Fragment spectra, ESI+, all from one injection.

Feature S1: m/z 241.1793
67.055 7 C5H7+
69.070 10 C5H9+
79.055 8 C6H7+
80.948 7
81.070 28 C6H9+
83.086 14 C6H11+
91.055 13 C7H7+
93.070 17 C7H9+
95.086 33 C7H11+
97.065 20 C6H9O+
97.101 11 C7H13+
100.112 13
105.070 14 C8H9+
106.951 10
107.086 17 C8H11+
109.101 14 C8H13+
119.086 10 C9H11+
121.101 35 C9H13+
123.080 8 C8H11O+
131.085 19 C10H11+
135.117 10 C10H15+
141.091 9 C8H13O2+
145.101 21 C11H13+ loss of C3H12O3
147.117 71 C11H15+ loss of C3H10O3
148.120 10
159.969 13
163.148 6 C12H19+ loss of C2H6O3
177.164 7 C13H21+ loss of CH2O2 + H2O
177.980 8
187.148 59 C14H19+ loss of 3 H2O
188.151 9
205.158 14 C14H21O+ loss of 2 H2O
223.169 100 C14H23O2+ loss of H2O
224.172 18
226.080 9
241.179 14 precursor
ID: Ion formula C14H25O3+; adduct and structure open. tR 267 s.

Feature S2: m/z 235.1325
55.019 4 C3H3O+
57.071 6 C4H9+
67.055 6 C5H7+
71.050 10 C4H7O+
80.948 8
84.901 5
85.065 45 C5H9O+
90.977 21
95.049 7 C6H7O+
98.919 13
102.949 4
107.050 5 C7H7O+
113.060 43 C6H9O2+
121.028 16 C7H5O2+
126.972 6
131.049 4 C9H7O+
131.070 5 C6H11O3+
133.065 19 C9H9O+
135.080 15 C9H11O+
147.080 14 C10H11O+ loss of C4H8O2
149.059 100 C9H9O2+ loss of C5H10O
150.063 9
154.966 8
161.096 33 C11H13O+ loss of C3H6O2
165.091 14 C10H13O2+ loss of C4H6O
170.959 5
172.977 18
175.111 25 C12H15O+ loss of C2H4O2
177.091 47 C11H13O2+ loss of C3H6O
188.163 4
189.127 10 C13H17O+ loss of CH2O2
190.988 5
217.122 10 C14H17O2+ loss of H2O
235.132 33 precursor
ID: Ion formula C14H19O3+; adduct and structure open. tR 270 s.

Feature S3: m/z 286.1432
69.070 3
84.081 4 C5H10N+ tetrahydropyridinium (piperidine type)
112.076 6 C6H10NO+ from *C(=O)N1CCCCC1
115.054 4 C9H7+
135.044 17 C8H7O2+
143.049 4 C10H7O+
171.044 4 C11H7O2+
173.060 4 C11H9O2+ from *C=CC=Cc1ccc2c(c1)OCO2
201.054 100 C12H9O3+ from *C(=O)C=CC=Cc1ccc2c(c1)OCO2
202.058 16
286.143 81 precursor
ID: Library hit: Piperine; C17H19NO3; [M+H]+; O=C(C=CC=Cc1ccc2c(c1)OCO2)N1CCCCC1. A positional isomer or stereoisomer could give the same spectrum. (Alkaloids and derivatives). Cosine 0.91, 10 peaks. tR 276 s.

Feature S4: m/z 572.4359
50.985 5
55.055 19 C4H7+
57.071 20 C4H9+
59.050 100 C3H7O+
62.008 6
65.034 5
69.070 8 C5H9+
80.948 8
87.081 8 C5H11O+
89.058 10
89.060 43 C4H9O2+
90.948 6
90.977 18
101.060 6 C5H9O2+
101.096 17 C6H13O+
103.076 25 C5H11O2+
115.112 6 C7H15O+
128.854 6
133.086 7 C6H13O3+
145.122 18 C8H17O2+
159.138 39 C9H19O2+
184.098 8
203.164 11 C11H23O3+
217.180 10 C12H25O3+
229.135 7
352.295 6
474.239 7
ID: Ion C28H62NO10+, likely [M+NH4]+ of C28H58O10; structure open. Likely class: Organooxygen compounds. tR 291 s.

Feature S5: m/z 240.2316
55.055 8 C4H7+
57.034 6 C3H5O+
57.071 72 C4H9+
60.045 7 C2H6NO+
69.070 8 C5H9+
71.050 6 C4H7O+
79.055 13 C6H7+
80.948 10
83.086 8 C6H11+
85.065 58 C5H9O+
90.977 10
93.070 12 C7H9+
95.086 13 C7H11+
96.081 6 C6H10N+
97.102 4 C7H13+
100.112 34 C6H14N+
107.086 5 C8H11+
109.101 4 C8H13+
111.080 5 C7H11O+
111.117 6 C8H15+
115.979 6
121.101 12 C9H13+
123.080 100 C8H11O+
124.084 12
126.127 5 C8H16N+
127.112 4 C8H15O+
131.974 19
137.096 6
159.969 32
167.154 8
177.979 12
198.221 16 C13H28N+ loss of C2H2O
205.158 6
223.169 17
224.172 5
240.232 26 precursor
ID: Ion formula C15H30NO+; adduct and structure open. tR 296 s.

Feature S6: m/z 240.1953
55.055 8 C4H7+
57.071 52 C4H9+
60.045 11
69.070 22 C5H9+
79.055 8 C6H7+
80.948 15
81.070 6 C6H9+
83.086 9 C6H11+
85.065 58 C5H9O+
90.977 12
93.070 14 C7H9+
95.086 13 C7H11+
97.101 12 C7H13+
100.112 61
109.101 7 C8H13+
111.081 5 C7H11O+
111.117 10 C8H15+
113.096 9 C7H13O+
115.979 14
121.101 9 C9H13+
123.080 100 C8H11O+
124.084 6
126.128 14
131.974 34
135.117 6 C10H15+
137.096 8 C9H13O+
149.985 7
159.969 48
167.154 8
177.980 18
191.048 5
196.096 6
198.221 16
205.158 6 C14H21O+ loss of H2O + NH3
223.169 11 C14H23O2+ loss of NH3
240.195 11 precursor
ID: Ion formula C14H26NO2+; adduct and structure open. tR 297 s.

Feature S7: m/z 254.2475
53.966 6
55.055 13 C4H7+
57.071 12 C4H9+
60.045 21 C2H6NO+
69.071 50 C5H9+
71.086 10 C5H11+
71.931 7
78.029 8
80.948 22
82.945 23
83.022 9
83.086 42 C6H11+
85.102 10 C6H13+
90.977 12
91.889 8
95.086 19 C7H11+
97.101 17 C7H13+
109.017 7
111.117 13 C8H15+
121.101 12 C9H13+
125.133 10 C9H17+
128.953 23
141.819 9
147.117 8
190.936 8
201.164 10
212.237 27 C14H30N+ loss of C2H2O
254.247 100 precursor
ID: Ion formula C16H32NO+; adduct and structure open. tR 299 s.
Candidates, with the chance of each: N-[(Z)-tetradec-9-enyl]acetamide, CCCCC=CCCCCCCCCNC(C)=O as [M+H]+ 0.12; N-(3-hydroxytetradecan-2-yl)acetamide, CCCCCCCCCCCC(O)C(C)NC(C)=O as [M+H-H2O]+ 0.07; none of these 0.81

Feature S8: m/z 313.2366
55.055 5 C4H7+
57.034 7 C3H5O+
67.055 10 C5H7+
69.070 9 C5H9+
71.050 5 C4H7O+
79.055 5 C6H7+
81.070 19 C6H9+
83.086 5 C6H11+
84.960 11
90.977 16
93.070 8 C7H9+
95.086 14 C7H11+
99.081 6 C6H11O+
107.086 14 C8H11+
109.065 16 C7H9O+
109.101 8 C8H13+
121.101 10 C9H13+
123.081 7 C8H11O+
123.117 6 C9H15+
135.117 7 C10H15+
149.059 24 C9H9O2+
149.096 6 C10H13O+
149.132 6 C11H17+
210.921 5
220.905 7
223.063 8
225.043 10
228.073 5
248.900 21
266.911 6
277.216 89 C18H29O2+ loss of 2 H2O
278.219 17
279.231 9
295.226 100 C18H31O3+ loss of H2O
296.229 21
299.062 6
ID: Ion C18H33O4+, likely [M+H]+ of C18H32O4; structure open. tR 301 s.

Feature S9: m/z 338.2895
57.071 13 C4H9+
69.070 4
71.086 27 C5H11+
73.065 4 C4H9O+
80.948 8
82.945 12
85.102 19 C6H13+
85.104 3
89.060 100
90.063 4
90.977 7
107.070 4
133.086 36
134.089 3
135.002 4
151.096 3
177.112 11
195.122 31 C8H19O5+
215.200 3
318.995 3
321.263 34 C17H37O5+ loss of NH3
322.267 10
ID: Ion C17H40NO5+, likely [M+NH4]+ of C17H36O5; structure open. Likely class: Organooxygen compounds. tR 301 s.
Candidates for C17H36O5 [M+NH4]+, with the chance of each: 2-[2-[2-(2-nonoxyethoxy)ethoxy]ethoxy]ethanol, CCCCCCCCCOCCOCCOCCOCCO 0.29; 2-[2-[2-[2-(7-methyloctoxy)ethoxy]ethoxy]ethoxy]ethanol, CC(C)CCCCCCOCCOCCOCCOCCO 0.18; 2-[2-[2-[2-(6-methyloctoxy)ethoxy]ethoxy]ethoxy]ethanol, CCC(C)CCCCCOCCOCCOCCOCCO 0.09; none of these 0.44

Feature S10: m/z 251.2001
59.050 9 C3H7O+
76.078 5
77.957 6
80.948 33
81.070 7 C6H9+
90.977 6
91.889 9
95.086 39 C7H11+
99.893 4
103.933 5
108.089 5
109.101 16 C8H13+
113.096 11 C7H13O+
119.086 6 C9H11+
121.101 10 C9H13+
123.117 13 C9H15+
135.117 7 C10H15+
137.096 70 C9H13O+
138.099 8
139.112 7 C9H15O+
149.133 7 C11H17+
162.067 5
163.112 6 C11H15O+ loss of C5H12O
173.132 8 C13H17+ loss of C3H10O2
175.148 21 C13H19+ loss of C3H8O2
191.143 15 C13H19O+ loss of C3H8O
191.179 10 C14H23+ loss of C2H4O2
193.195 7 C14H25+ loss of C2H2O2
215.179 23 C16H23+ loss of 2 H2O
233.189 62 C16H25O+ loss of H2O
237.157 5
251.200 100 precursor
ID: Ion formula C16H27O2+; adduct and structure open. tR 312 s.

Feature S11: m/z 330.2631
56.973 5
57.071 24 C4H9+
71.086 6 C5H11+
80.948 33
81.070 11 C6H9+
83.086 12 C6H11+
90.977 24
93.070 10 C7H9+
95.086 13 C7H11+
98.984 7
109.007 6
109.101 8 C8H13+
114.046 7
119.086 6 C9H11+
127.112 6 C8H15O+
133.101 6 C10H13+
135.038 7
135.117 8 C10H15+
137.096 7 C9H13O+
147.116 7 C11H15+
149.059 36 C9H9O2+
165.091 7 C10H13O2+
165.127 8 C11H17O+
168.973 7
174.994 6
177.040 6
179.143 21 C12H19O+
180.865 6
199.095 6
231.211 13 C17H27+ loss of CH9NO4
274.742 7
277.216 45 C18H29O2+ loss of 2 H2O + NH3
278.219 11
295.226 100 C18H31O3+ loss of H2O + NH3
296.230 37
ID: Ion C18H36NO4+, likely [M+NH4]+ of C18H32O4; structure open. tR 313 s.

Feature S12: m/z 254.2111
55.055 17 C4H7+
57.034 7 C3H5O+
57.071 26 C4H9+
60.045 20
67.085 6
69.071 39 C5H9+
71.050 7 C4H7O+
71.086 72 C5H11+
72.089 7
80.948 16
81.070 12 C6H9+
82.945 13
83.068 6
83.086 28 C6H11+
85.102 7 C6H13+
90.119 7
90.977 9
95.086 20 C7H11+
97.101 14 C7H13+
99.081 57 C6H11O+
105.044 7
107.086 10 C8H11+
109.102 10 C8H13+
116.096 7
121.101 17 C9H13+
123.080 100 C8H11O+
123.117 10 C9H15+
128.153 8
128.953 23
153.127 7 C10H17O+
208.164 7
212.237 32
218.912 8
219.174 14 C15H23O+ loss of H2O + NH3
237.184 33 C15H25O2+ loss of NH3
ID: Ion C15H28NO2+, likely [M+NH4]+ of C15H24O2; structure open. tR 317 s.

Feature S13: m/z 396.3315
57.071 17 C4H9+
63.926 4
64.888 4
71.086 28 C5H11+
80.949 11
82.946 5
83.086 5 C6H11+
85.102 26 C6H13+
88.075 4
89.060 100 C4H9O2+
90.064 5
90.977 8
99.117 5 C7H15+
107.972 5
119.086 5 C9H11+
133.086 55 C6H13O3+
153.078 4
164.114 5
173.909 5
177.112 10 C8H17O4+
191.779 5
212.076 5
220.935 5
226.793 5
229.216 9
236.730 5
239.149 11 C10H23O6+
245.167 5
259.938 5
274.026 6
349.806 5
379.304 24 C20H43O6+ loss of NH3
ID: Ion C20H46NO6+, likely [M+NH4]+ of C20H42O6; structure open. Likely class: Organooxygen compounds. tR 321 s.
Candidates for C20H42O6 [M+NH4]+, with the chance of each: 2-[2-[2-[2-(2-decoxyethoxy)ethoxy]ethoxy]ethoxy]ethanol, CCCCCCCCCCOCCOCCOCCOCCOCCO 0.52; CCCCC(C)CCCCOCCOCCOCCOCCOCCO 0.06; CCCCCCC(C)CCOCCOCCOCCOCCOCCO 0.05; CC(C)CCCCCCCOCCOCCOCCOCCOCCO 0.04; CCCCCC(C)CCCOCCOCCOCCOCCOCCO 0.04; none of these 0.29

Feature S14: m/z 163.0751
83.061 7
100.025 8
105.034 100 C7H5O+ loss of C3H6O
106.037 10
113.964 3
124.087 7
163.075 27 precursor
ID: Ion formula C10H11O2+; adduct and structure open. Possibly formed in the source. tR 332 s.

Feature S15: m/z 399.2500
55.055 32 C4H7+
57.071 73 C4H9+ from *CCCC
58.074 4
59.050 7 C3H7O+
71.086 5 C5H11+
80.948 15
83.086 30 C6H11+
90.977 9
98.984 18 H4O4P+
101.060 4
101.096 39 C6H13O+ from *CCOCCCC
111.044 4
125.000 7 C2H6O4P+
128.954 12
129.054 3
143.010 14 C2H8O5P+
147.065 3
199.073 100 C6H16O5P+
200.075 5
207.775 3
243.099 5 C8H20O6P+
299.161 44 C12H28O6P+ from *OP(=O)(OCCOCCCC)OCCOCCCC
300.165 7
399.249 6 precursor
ID: Best structure, with high confidence: Tri(butoxyethyl)phosphate, CCCCOCCOP(=O)(OCCOCCCC)OCCOCCCC (C18H39O7P, [M+H]+). Likely class: Organic phosphoric acids and derivatives. tR 333 s.
Candidates for C18H39O7P [M+H]+, with the chance of each: Tri(butoxyethyl)phosphate, CCCCOCCOP(=O)(OCCOCCCC)OCCOCCCC 0.95; none of these 0.05

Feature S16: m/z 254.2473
55.055 16 C4H7+
57.071 11 C4H9+
60.045 14 C2H6NO+
61.976 6
69.071 43 C5H9+
71.086 10 C5H11+
80.948 16
82.945 9
83.086 32 C6H11+
85.102 7 C6H13+
95.086 17 C7H11+
97.101 31 C7H13+
107.085 7 C8H11+
111.117 15 C8H15+
121.101 11 C9H13+
122.008 7
125.132 8 C9H17+
128.953 23
174.110 6
189.079 8
212.237 31 C14H30N+ loss of C2H2O
254.248 100 precursor
ID: Ion formula C16H32NO+; adduct and structure open. tR 338 s.
Candidates, with the chance of each: N-[(Z)-tetradec-9-enyl]acetamide, CCCCC=CCCCCCCCCNC(C)=O as [M+H]+ 0.12; N-(3-hydroxytetradecan-2-yl)acetamide, CCCCCCCCCCCC(O)C(C)NC(C)=O as [M+H-H2O]+ 0.07; none of these 0.81

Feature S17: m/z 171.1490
72.045 10 C3H6NO+ loss of C6H13N
88.953 5
89.071 13 C3H9N2O+ loss of C6H10
100.112 100 C6H14N+ loss of C3H5NO
101.116 6
128.143 7 C8H18N+ loss of HNCO
130.061 3
131.930 8
142.146 3
149.940 14
171.149 19 precursor
ID: Ion C9H19N2O+, likely [M+H]+ of C9H18N2O; structure open. tR 345 s.
Candidates for C9H18N2O [M+H]+, with the chance of each: 2-amino-N-cyclohexylpropanamide, CC(N)C(=O)NC1CCCCC1 0.21; none of these 0.79

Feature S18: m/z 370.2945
57.071 27 C4H9+
71.086 55 C5H11+
75.916 6
80.948 10
81.034 7 C5H5O+
82.945 7
85.102 16 C6H13+
89.060 34
90.977 50
95.049 9 C6H7O+
98.919 9
102.989 6
107.967 10
121.065 92 C8H9O+
122.068 10
133.086 26
135.905 6
139.075 9 C8H11O2+
155.878 7
165.091 63 C10H13O2+
166.094 10
193.165 7
193.859 10
205.040 8
209.117 10
210.168 6
227.127 100 C12H19O4+
228.131 20
234.911 8
317.084 8
331.223 11
ID: Ion C21H40NO4+, likely [M+NH4]+ of C21H36O4; structure open. Likely class: Phenol ethers. tR 351 s.
Candidates for C21H36O4 [M+NH4]+, with the chance of each: CCCCCCC(C)(C)c1ccc(OCCOCCOCCO)cc1 0.30; none of these 0.70

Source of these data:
Sample origin: Homo sapiens
Instrument: Q Exactive
Material: blood plasma
Study: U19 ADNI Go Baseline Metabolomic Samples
